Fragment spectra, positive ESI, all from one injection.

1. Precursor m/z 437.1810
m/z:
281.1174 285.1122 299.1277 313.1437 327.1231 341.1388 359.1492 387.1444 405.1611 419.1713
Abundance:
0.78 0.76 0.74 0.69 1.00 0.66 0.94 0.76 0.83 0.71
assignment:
- [C17H17O4+] [C18H19O4+] [C19H21O4+] [C19H19O5+] [C20H21O5+] [C20H23O6+] [C21H23O7+] - [C22H27O8+]
Identity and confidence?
Ion formula C22H29O9+; adduct and structure open. RT 402 s.

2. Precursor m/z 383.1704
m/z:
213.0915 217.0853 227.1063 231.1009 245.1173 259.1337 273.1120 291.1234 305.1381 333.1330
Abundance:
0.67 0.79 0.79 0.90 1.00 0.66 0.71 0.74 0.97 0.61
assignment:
- - - - [C15H17O3+] [C16H19O3+] [C16H17O4+] [C16H19O5+] - -
Annotation?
Likely formula C19H26O8 ([M+H]+, ion C19H27O8+). RT 403 s.

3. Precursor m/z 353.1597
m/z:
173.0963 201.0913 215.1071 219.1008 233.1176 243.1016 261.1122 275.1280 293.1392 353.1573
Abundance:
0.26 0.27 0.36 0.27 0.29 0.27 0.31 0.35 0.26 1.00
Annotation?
No confident match or formula. RT 404 s.

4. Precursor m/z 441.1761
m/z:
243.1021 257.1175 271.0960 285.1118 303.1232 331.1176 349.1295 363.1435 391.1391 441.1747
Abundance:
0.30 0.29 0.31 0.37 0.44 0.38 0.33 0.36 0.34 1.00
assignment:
[C15H15O3+] [C16H17O3+] - - [C17H19O5+] [C18H19O6+] [C18H21O7+] - [C20H23O8+] [precursor]
What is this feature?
Likely formula C21H28O10 ([M+H]+, ion C21H29O10+). RT 404 s.

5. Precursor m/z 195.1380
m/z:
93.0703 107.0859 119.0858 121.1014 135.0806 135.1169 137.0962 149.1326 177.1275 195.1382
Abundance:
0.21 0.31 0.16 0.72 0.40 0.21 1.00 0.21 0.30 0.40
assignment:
[C7H9+] [C8H11+] [C9H11+] [C9H13+] [C9H11O+] [C10H15+] [C9H13O+] [C11H17+] [C12H17O+] [precursor]
Identity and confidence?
Ion formula C12H19O2+; adduct and structure open. RT 405 s.

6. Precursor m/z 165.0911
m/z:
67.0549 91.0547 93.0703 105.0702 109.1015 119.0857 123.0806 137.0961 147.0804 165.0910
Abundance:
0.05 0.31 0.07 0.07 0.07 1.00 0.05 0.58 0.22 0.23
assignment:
[C5H7+] [C7H7+] [C7H9+] [C8H9+] [C8H13+] [C9H11+] [C8H11O+] [C9H13O+] [C10H11O+] [precursor]
What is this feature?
Ion formula C10H13O2+; adduct and structure open. RT 407 s.

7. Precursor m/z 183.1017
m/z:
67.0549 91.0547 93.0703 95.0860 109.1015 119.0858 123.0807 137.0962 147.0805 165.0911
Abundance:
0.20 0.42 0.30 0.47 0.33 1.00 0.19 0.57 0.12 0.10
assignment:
[C5H7+] [C7H7+] [C7H9+] [C7H11+] [C8H13+] [C9H11+] [C8H11O+] [C9H13O+] [C10H11O+] [C10H13O2+]
What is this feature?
Likely formula C10H14O3 ([M+H]+, ion C10H15O3+). RT 407 s.

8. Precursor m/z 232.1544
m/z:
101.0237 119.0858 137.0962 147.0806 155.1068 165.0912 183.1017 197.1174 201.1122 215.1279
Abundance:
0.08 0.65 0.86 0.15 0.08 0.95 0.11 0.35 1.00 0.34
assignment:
[C4H5O3+] [C9H11+] [C9H13O+] [C10H11O+] [C9H15O2+] [C10H13O2+] [C10H15O3+] [C11H17O3+] [C10H17O4+] [C11H19O4+]
What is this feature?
Ion formula C11H22NO4+; adduct and structure open. RT 408 s.

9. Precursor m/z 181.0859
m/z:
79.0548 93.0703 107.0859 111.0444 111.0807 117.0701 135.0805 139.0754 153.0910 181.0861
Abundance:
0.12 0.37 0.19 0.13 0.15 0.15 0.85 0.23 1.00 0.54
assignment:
[C6H7+] [C7H9+] [C8H11+] [C6H7O2+] [C7H11O+] [C9H9+] [C9H11O+] [C8H11O2+] [C9H13O2+] [precursor]
What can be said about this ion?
Ion formula C10H13O3+; adduct and structure open. RT 410 s.

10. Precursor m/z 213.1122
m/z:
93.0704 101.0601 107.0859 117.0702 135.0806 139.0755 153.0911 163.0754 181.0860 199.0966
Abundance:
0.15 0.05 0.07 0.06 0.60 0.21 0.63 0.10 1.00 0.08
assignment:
[C7H9+] [C5H9O2+] [C8H11+] [C9H9+] [C9H11O+] [C8H11O2+] [C9H13O2+] [C10H11O2+] [C10H13O3+] [C10H15O4+]
What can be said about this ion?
Ion formula C11H17O4+; adduct and structure open. RT 410 s.

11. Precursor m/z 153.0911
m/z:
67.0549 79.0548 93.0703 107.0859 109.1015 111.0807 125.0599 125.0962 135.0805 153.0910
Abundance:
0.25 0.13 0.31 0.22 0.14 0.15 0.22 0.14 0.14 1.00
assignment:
[C5H7+] [C6H7+] [C7H9+] [C8H11+] [C8H13+] [C7H11O+] [C7H9O2+] [C8H13O+] [C9H11O+] [precursor]
Identity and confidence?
Ion formula C9H13O2+; adduct and structure open. Co-elutes with scan 9, which gives this ion as a fragment: possibly formed in the source. RT 411 s.

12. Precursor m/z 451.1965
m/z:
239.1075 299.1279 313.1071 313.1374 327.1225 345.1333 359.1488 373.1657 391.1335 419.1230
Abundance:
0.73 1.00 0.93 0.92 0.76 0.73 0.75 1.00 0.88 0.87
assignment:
[C16H15O2+] [C18H19O4+] - - - [C19H21O6+] [C20H23O6+] [C21H25O6+] - -
What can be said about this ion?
Ion formula C23H31O9+; adduct and structure open. RT 411 s.

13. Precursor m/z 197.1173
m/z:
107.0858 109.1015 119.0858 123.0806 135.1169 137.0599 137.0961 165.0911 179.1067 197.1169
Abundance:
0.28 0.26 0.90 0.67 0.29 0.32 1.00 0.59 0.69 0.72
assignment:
[C8H11+] [C8H13+] [C9H11+] [C8H11O+] - [C8H9O2+] [C9H13O+] [C10H13O2+] [C11H15O2+] [precursor]
What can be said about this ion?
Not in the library, but it fragments like Methyl jasmonate (CCC=CCC1C(=O)CCC1CC(=O)OC) offset by -28.0313 = -C2H4. Likely C11H16O3, observed as [M+H]+. The scaffold is a hypothesis. Possibly an in-source product of scan 8. RT 412 s.

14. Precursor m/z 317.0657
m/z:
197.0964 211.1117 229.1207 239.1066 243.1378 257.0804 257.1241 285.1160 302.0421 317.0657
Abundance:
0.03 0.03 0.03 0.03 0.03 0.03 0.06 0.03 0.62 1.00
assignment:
- - - - - - - - [C15H10O7+•] [precursor]
Annotation?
Ion formula C16H13O7+; adduct and structure open. RT 412 s.

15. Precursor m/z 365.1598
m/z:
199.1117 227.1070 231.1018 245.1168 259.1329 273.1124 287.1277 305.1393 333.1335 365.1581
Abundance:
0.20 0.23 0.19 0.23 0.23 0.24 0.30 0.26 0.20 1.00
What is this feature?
No annotation. RT 412 s.

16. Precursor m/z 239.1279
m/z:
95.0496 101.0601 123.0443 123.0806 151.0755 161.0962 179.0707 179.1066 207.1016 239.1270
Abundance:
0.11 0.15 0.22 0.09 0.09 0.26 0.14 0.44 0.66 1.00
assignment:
[C6H7O+] - [C7H7O2+] [C8H11O+] [C9H11O2+] [C11H13O+] [C10H11O3+] [C11H15O2+] [C12H15O3+] [precursor]
Annotation?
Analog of Methyl jasmonate (CCC=CCC1C(=O)CCC1CC(=O)OC); mass difference +13.9793, +O -H2. Formula C13H18O4, [M+H]+. The scaffold is a hypothesis. RT 413 s.

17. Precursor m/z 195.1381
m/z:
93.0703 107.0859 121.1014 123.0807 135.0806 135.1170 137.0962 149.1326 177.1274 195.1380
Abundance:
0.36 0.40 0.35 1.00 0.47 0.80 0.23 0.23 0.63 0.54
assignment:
[C7H9+] [C8H11+] [C9H13+] [C8H11O+] [C9H11O+] [C10H15+] [C9H13O+] [C11H17+] [C12H17O+] [precursor]
Annotation?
Ion formula C12H19O2+; adduct and structure open. RT 413 s.

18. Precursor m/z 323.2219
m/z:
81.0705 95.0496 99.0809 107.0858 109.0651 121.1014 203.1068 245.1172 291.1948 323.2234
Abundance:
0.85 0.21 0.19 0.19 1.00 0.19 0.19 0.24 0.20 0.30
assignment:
[C6H9+] [C6H7O+] [C6H11O+] [C8H11+] [C7H9O+] [C9H13+] - - - [precursor]
What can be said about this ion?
Ion formula C19H31O4+; adduct and structure open. RT 415 s.

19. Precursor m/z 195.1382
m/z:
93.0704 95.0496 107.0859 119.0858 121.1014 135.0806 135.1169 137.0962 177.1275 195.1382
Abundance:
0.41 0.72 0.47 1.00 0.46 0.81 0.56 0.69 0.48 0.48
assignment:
[C7H9+] [C6H7O+] [C8H11+] [C9H11+] [C9H13+] [C9H11O+] [C10H15+] [C9H13O+] [C12H17O+] [precursor]
Best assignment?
Ion formula C12H19O2+; adduct and structure open. RT 422 s.

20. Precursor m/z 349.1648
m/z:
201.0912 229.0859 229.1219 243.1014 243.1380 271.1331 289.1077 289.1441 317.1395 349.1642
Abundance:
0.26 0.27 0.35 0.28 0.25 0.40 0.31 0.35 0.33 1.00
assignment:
[C13H13O2+] [C14H13O3+] - [C15H15O3+] [C16H19O2+] [C17H19O3+] [C16H17O5+] [C17H21O4+] [C18H21O5+] [precursor]
Best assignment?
Ion formula C19H25O6+; adduct and structure open. RT 424 s.

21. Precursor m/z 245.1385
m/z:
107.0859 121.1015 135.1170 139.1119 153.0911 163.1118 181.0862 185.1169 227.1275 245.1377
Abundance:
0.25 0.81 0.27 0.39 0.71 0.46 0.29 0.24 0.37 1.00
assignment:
[C8H11+] [C9H13+] [C10H15+] [C9H15O+] [C9H13O2+] [C11H15O+] [C10H13O3+] [C10H17O3+] - [precursor]
Annotation?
Ion formula C12H21O5+; adduct and structure open. RT 424 s.

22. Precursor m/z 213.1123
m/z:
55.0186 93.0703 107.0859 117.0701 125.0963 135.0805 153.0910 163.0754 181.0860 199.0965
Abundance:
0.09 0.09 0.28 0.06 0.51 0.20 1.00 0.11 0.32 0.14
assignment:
[C3H3O+] [C7H9+] [C8H11+] [C9H9+] [C8H13O+] [C9H11O+] [C9H13O2+] [C10H11O2+] [C10H13O3+] [C10H15O4+]
Which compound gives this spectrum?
Ion formula C11H17O4+; adduct and structure open. Possibly formed in the source. RT 426 s.

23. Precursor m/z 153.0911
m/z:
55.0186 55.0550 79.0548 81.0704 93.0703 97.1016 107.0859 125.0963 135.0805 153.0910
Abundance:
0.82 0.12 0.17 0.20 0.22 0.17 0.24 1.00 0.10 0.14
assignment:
[C3H3O+] [C4H7+] [C6H7+] [C6H9+] [C7H9+] [C7H13+] [C8H11+] [C8H13O+] [C9H11O+] [precursor]
What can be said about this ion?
Ion formula C9H13O2+; adduct and structure open. Possibly an in-source product of scan 21. RT 426 s.

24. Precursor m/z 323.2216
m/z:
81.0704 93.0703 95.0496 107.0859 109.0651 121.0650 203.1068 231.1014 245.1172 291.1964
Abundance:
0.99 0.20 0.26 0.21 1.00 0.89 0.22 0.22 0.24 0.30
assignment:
[C6H9+] [C7H9+] [C6H7O+] [C8H11+] [C7H9O+] [C8H9O+] - - - [C18H27O3+]
Which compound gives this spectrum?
Ion formula C19H31O4+; adduct and structure open. RT 428 s.

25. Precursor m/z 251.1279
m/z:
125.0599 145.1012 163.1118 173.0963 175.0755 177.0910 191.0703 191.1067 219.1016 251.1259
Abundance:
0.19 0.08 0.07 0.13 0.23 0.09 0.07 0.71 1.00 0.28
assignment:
[C7H9O2+] [C11H13+] [C11H15O+] [C12H13O+] [C11H11O2+] [C11H13O2+] [C11H11O3+] [C12H15O2+] [C13H15O3+] [precursor]
Best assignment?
Ion formula C14H19O4+; adduct and structure open. RT 430 s.

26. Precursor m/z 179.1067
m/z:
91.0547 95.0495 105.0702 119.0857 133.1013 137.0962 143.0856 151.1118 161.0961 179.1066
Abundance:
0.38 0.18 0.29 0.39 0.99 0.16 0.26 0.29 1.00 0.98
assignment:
[C7H7+] [C6H7O+] [C8H9+] [C9H11+] [C10H13+] [C9H13O+] [C11H11+] [C10H15O+] [C11H13O+] [precursor]
What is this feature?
Ion formula C11H15O2+; adduct and structure open. RT 430 s.

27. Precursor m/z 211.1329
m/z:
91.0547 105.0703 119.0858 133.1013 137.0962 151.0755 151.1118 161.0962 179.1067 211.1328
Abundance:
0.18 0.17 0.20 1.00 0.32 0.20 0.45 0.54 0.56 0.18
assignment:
[C7H7+] [C8H9+] [C9H11+] [C10H13+] [C9H13O+] [C9H11O2+] [C10H15O+] [C11H13O+] [C11H15O2+] [precursor]
Annotation?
Ion formula C12H19O3+; adduct and structure open. RT 431 s.

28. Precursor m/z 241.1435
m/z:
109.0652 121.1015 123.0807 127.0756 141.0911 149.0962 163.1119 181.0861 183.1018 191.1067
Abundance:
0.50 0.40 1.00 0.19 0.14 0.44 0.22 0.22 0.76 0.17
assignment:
[C7H9O+] [C9H13+] [C8H11O+] [C7H11O2+] [C8H13O2+] [C10H13O+] [C11H15O+] [C10H13O3+] [C10H15O3+] [C12H15O2+]
Identity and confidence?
Ion formula C13H21O4+; adduct and structure open. RT 432 s.

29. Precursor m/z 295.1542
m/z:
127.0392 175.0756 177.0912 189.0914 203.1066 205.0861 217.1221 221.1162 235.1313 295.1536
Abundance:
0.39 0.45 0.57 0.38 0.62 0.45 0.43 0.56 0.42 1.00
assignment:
[C6H7O3+] [C11H11O2+] [C11H13O2+] [C12H13O2+] [C13H15O2+] [C12H13O3+] [C14H17O2+] - - [precursor]
Which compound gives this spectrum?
Ion formula C16H23O5+; adduct and structure open. RT 432 s.

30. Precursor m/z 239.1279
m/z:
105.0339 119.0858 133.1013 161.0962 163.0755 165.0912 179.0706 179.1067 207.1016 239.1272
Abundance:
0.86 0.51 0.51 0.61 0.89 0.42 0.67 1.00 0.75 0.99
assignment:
[C7H5O+] [C9H11+] [C10H13+] [C11H13O+] [C10H11O2+] [C10H13O2+] [C10H11O3+] [C11H15O2+] [C12H15O3+] [precursor]
Which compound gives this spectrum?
Likely formula C13H18O4 ([M+H]+, ion C13H19O4+). RT 436 s.

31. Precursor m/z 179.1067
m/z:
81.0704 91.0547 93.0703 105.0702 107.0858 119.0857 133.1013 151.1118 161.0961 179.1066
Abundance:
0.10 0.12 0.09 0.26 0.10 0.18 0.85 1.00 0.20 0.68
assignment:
[C6H9+] [C7H7+] [C7H9+] [C8H9+] [C8H11+] [C9H11+] [C10H13+] [C10H15O+] [C11H13O+] [precursor]
Which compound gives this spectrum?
Ion formula C11H15O2+; adduct and structure open. Co-elutes with scan 30, which gives this ion as a fragment: possibly formed in the source. RT 437 s.

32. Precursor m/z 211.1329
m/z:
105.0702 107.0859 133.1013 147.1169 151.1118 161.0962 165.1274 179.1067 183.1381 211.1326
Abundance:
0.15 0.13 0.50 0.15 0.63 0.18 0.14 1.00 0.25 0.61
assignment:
[C8H9+] [C8H11+] [C10H13+] [C11H15+] [C10H15O+] [C11H13O+] [C11H17O+] [C11H15O2+] [C11H19O2+] [precursor]
Which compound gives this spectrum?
Ion formula C12H19O3+; adduct and structure open. RT 438 s.

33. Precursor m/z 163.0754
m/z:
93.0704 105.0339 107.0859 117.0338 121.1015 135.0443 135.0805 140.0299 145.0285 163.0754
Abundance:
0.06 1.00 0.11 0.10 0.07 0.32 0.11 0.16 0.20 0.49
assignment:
[C7H9+] [C7H5O+] [C8H11+] [C8H5O+] - [C8H7O2+] [C9H11O+] - - [precursor]
What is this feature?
Ion formula C10H11O2+; adduct and structure open. May be an in-source fragment of scan 30. RT 438 s.

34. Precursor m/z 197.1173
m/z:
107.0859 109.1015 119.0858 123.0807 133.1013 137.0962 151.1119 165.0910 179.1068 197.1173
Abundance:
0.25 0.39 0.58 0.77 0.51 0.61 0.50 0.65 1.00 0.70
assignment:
[C8H11+] [C8H13+] [C9H11+] [C8H11O+] [C10H13+] [C9H13O+] [C10H15O+] [C10H13O2+] [C11H15O2+] [precursor]
What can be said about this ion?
Ion formula C11H17O3+; adduct and structure open. RT 439 s.

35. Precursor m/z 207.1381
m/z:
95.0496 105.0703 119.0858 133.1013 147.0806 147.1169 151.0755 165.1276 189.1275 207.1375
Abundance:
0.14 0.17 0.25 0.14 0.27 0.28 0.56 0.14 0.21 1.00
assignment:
[C6H7O+] [C8H9+] [C9H11+] [C10H13+] [C10H11O+] [C11H15+] [C9H11O2+] [C11H17O+] [C13H17O+] [precursor]
Identity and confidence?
Ion formula C13H19O2+; adduct and structure open. RT 439 s.

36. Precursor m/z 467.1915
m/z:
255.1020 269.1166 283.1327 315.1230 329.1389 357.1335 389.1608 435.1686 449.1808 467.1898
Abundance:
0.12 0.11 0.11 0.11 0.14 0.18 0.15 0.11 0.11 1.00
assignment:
[C16H15O3+] - [C18H19O3+] [C18H19O5+] [C19H21O5+] [C20H21O6+] [C21H25O7+] - [C23H29O9+] [precursor]
Which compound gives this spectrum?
Ion formula C23H31O10+; adduct and structure open. RT 440 s.

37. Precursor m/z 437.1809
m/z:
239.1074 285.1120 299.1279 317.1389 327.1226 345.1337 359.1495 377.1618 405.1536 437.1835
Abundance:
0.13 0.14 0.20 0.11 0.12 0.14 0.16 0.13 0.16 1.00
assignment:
[C16H15O2+] [C17H17O4+] [C18H19O4+] [C18H21O5+] - [C19H21O6+] [C20H23O6+] [C20H25O7+] - [precursor]
What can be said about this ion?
Ion formula C22H29O9+; adduct and structure open. RT 441 s.

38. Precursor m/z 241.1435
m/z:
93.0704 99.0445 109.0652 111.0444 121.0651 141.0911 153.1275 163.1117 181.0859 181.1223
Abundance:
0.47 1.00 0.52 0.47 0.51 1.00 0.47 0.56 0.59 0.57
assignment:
[C7H9+] [C5H7O2+] [C7H9O+] [C6H7O2+] [C8H9O+] [C8H13O2+] [C10H17O+] [C11H15O+] [C10H13O3+] [C11H17O2+]
Annotation?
Ion formula C13H21O4+; adduct and structure open. RT 441 s.

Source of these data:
Source given for the study: dissolved organic matter
Instrument: Q Exactive Plus
Preparation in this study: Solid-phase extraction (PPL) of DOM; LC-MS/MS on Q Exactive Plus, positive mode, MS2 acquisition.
Study design: An interlaboratory study of dissolved organic matter (DOM) analysed by LC-MS/MS. Sample types appear to include a DOM extract (A), dilutions or mixtures with M (A5M, A15M, A45M), M alone, and a solid-phase extraction blank. Triplicate injections per sample.
Sample metadata: material: dissolved organic matter, PPL extract
Title: NIOZ data for DOM interlaboratory study
MassIVE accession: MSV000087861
